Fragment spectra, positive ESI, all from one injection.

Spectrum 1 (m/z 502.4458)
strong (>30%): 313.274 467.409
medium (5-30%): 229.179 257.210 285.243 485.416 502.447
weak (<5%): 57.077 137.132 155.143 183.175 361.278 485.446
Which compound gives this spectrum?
Lipid: DG 26:0 (C29H56O5, [M+NH4]+). Only the total of carbons and double bonds is known. Eluted at 366 s.
Fragment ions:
  229.179 C13H25O3+
  285.243 C17H33O3+
  313.274 C19H37O3+
  467.409 C29H55O4+
  502.447 C29H60NO5+ (precursor)

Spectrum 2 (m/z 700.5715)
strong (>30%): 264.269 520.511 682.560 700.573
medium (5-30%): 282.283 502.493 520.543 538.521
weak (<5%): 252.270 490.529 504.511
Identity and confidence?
Level 3: HexCer 18:1;O2/16:0 | C40H77NO8 | [M+H]+. Eluted at 371 s.
Fragment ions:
  264.269 C18H34N+
  520.511 C34H66NO2+
  520.543 C35H70NO+
  538.521 C34H68NO3+
  682.560 C40H76NO7+
  700.573 C40H78NO8+ (precursor)

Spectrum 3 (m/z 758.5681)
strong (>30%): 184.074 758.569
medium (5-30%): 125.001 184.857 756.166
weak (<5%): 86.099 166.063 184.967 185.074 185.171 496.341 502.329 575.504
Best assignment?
Lipid: PC 34:2 (C42H80NO8P, [M+H]+). Only the total of carbons and double bonds is known. Eluted at 372 s.
Fragment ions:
  125.001 C2H6O4P+
  184.074 C5H15NO4P+
  496.341 C24H51NO7P+
  758.569 C42H81NO8P+ (precursor)

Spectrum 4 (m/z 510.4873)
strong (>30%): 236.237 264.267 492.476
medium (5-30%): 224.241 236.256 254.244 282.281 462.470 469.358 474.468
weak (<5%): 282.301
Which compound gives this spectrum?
Fragments are those of a ceramide. Mass fits Cer 32:1;O2, C32H63NO3, as [M+H]+. Eluted at 373 s.
Fragment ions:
  236.237 C16H30N+
  282.281 C18H36NO+
  462.470 C31H60NO+
  474.468 C32H60NO+
  492.476 C32H62NO2+

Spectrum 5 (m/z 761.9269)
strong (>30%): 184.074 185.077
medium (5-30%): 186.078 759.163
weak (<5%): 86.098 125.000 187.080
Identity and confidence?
Not annotated. Eluted at 374 s.

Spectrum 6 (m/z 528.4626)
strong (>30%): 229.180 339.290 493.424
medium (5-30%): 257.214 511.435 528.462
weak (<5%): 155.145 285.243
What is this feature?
Head-group and chain ions give diacylglycerol: DG 10:0_18:1, C31H58O5, [M+NH4]+. Eluted at 375 s.
Fragment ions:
  229.180 C13H25O3+
  285.243 C17H33O3+
  339.290 C21H39O3+
  493.424 C31H57O4+
  511.435 C31H59O5+
  528.462 C31H62NO5+ (precursor)

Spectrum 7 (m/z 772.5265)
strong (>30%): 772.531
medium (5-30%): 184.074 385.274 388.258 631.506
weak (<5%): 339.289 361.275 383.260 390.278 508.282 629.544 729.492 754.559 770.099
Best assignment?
The ion is C45H75NO7P+. Likely class: Glycerophospholipids. Eluted at 377 s.
Fragment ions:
  184.074 C5H15NO4P+
  339.289 C21H39O3+
  361.275 C23H37O3+
  383.260 C25H35O3+
  508.282 C27H43NO6P+
  772.531 C45H75NO7P+ (precursor)

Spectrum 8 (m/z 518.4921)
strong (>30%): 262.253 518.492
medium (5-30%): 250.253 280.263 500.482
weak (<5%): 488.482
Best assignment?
The ion is C34H64NO2+. Eluted at 378 s.
Fragment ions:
  250.253 C17H32N+
  262.253 C18H32N+
  280.263 C18H34NO+
  500.482 C34H62NO+
  518.492 C34H64NO2+ (precursor)

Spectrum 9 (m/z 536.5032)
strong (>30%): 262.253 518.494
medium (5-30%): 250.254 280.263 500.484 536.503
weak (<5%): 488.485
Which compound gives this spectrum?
C34H66NO3+; most likely C34H65NO3 as [M+H]+. No structure assigned. Likely class: Sphingolipids. Eluted at 381 s.
Fragment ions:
  250.254 C17H32N+
  262.253 C18H32N+
  280.263 C18H34NO+
  500.484 C34H62NO+
  518.494 C34H64NO2+
  536.503 C34H66NO3+ (precursor)

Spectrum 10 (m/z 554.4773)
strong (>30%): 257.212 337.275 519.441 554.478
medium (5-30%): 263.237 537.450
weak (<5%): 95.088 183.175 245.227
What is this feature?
DG 12:0_18:2, C33H60O5, [M+NH4]+; diacylglycerol by its class-specific fragments. Eluted at 383 s.
Fragment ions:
  257.212 C15H29O3+
  263.237 C18H31O+
  337.275 C21H37O3+
  519.441 C33H59O4+
  537.450 C33H61O5+
  554.478 C33H64NO5+ (precursor)

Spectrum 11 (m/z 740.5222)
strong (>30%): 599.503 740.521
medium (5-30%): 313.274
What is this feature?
The ion is C41H75NO8P+. Likely class: Glycerophospholipids. Eluted at 385 s.
Fragment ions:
  313.274 C19H37O3+
  599.503 C39H67O4+
  740.521 C41H75NO8P+ (precursor)

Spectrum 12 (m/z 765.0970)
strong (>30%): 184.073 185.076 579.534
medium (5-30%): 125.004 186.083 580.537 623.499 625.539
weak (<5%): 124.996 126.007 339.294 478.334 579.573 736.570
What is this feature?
Not annotated. Eluted at 389 s.

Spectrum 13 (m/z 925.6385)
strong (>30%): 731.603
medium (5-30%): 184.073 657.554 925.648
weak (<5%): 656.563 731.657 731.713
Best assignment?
Unknown. Eluted at 390 s.

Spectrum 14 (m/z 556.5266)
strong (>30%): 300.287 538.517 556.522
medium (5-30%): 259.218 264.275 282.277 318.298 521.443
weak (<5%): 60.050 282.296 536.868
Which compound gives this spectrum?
Not annotated. Eluted at 394 s.

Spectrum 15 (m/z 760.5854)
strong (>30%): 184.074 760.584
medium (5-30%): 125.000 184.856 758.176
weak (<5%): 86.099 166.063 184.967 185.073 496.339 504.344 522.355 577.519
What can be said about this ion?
Fragments are those of a phosphatidylcholine. Mass fits PC 34:1, C42H82NO8P, as [M+H]+. Sum composition; the individual chains are not resolved. Eluted at 398 s.
Fragment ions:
  125.000 C2H6O4P+
  184.074 C5H15NO4P+
  760.584 C42H83NO8P+ (precursor)

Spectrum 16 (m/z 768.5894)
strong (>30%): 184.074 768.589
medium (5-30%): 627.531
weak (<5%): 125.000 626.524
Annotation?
ether phosphatidylcholine; PC O-36:4; C44H82NO7P; [M+H]+. Eluted at 399 s.
Fragment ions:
  184.074 C5H15NO4P+
  768.589 C44H83NO7P+ (precursor)

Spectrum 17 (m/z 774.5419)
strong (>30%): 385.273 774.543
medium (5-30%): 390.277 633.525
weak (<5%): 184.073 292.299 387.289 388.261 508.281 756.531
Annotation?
C45H77NO7P+; most likely C45H76NO7P as [M+H]+. No structure assigned. Likely class: Glycerophospholipids. Eluted at 399 s.
Fragment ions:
  387.289 C25H39O3+
  390.277 C20H41NO4P+
  508.281 C27H43NO6P+
  633.525 C43H69O3+
  774.543 C45H77NO7P+ (precursor)

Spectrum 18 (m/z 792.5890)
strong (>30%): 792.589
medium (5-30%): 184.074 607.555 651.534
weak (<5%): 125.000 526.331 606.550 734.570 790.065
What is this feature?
ether phosphatidylcholine; PC O-38:6; C46H82NO7P; [M+H]+. Sum composition; the individual chains are not resolved. Eluted at 400 s.
Fragment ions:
  184.074 C5H15NO4P+
  792.589 C46H83NO7P+ (precursor)

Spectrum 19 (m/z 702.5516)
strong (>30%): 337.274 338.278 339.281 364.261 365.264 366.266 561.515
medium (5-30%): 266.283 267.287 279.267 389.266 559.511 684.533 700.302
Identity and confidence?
Not annotated. Eluted at 401 s.

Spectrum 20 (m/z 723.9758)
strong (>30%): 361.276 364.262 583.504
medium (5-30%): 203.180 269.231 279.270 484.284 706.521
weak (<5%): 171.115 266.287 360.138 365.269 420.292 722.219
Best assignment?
Unknown. Eluted at 402 s.

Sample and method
Source given for the study: Homo sapiens/Rattus norvegicus
Method: QTOF positive mode
Study: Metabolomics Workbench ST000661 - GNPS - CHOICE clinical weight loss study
